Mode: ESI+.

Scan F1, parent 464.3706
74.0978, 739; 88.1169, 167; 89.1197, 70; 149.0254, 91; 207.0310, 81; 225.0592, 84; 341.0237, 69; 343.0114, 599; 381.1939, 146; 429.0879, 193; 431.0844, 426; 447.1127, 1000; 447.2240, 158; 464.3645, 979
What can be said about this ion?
No annotation. Retention 11.3 min.

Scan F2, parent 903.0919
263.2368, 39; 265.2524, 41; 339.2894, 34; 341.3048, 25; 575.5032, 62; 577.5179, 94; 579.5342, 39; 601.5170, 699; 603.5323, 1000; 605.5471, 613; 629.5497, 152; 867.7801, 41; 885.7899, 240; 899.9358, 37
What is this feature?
Unassigned. Retention 10.7 min.

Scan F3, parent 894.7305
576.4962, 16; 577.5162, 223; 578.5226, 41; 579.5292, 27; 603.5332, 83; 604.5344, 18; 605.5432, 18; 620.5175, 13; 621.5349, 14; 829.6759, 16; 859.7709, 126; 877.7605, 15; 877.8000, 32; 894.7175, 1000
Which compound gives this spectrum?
Not annotated. Retention 9.6 min.

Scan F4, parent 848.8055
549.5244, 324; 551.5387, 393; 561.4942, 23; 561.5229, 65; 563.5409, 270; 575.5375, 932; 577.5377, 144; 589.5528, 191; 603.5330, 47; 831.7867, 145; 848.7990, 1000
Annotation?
No confident match or formula. Retention 10.9 min.

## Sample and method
Source: Homo sapiens
Study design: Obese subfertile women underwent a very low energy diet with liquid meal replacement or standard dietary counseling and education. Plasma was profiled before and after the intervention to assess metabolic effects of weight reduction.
Material: plasma
Project: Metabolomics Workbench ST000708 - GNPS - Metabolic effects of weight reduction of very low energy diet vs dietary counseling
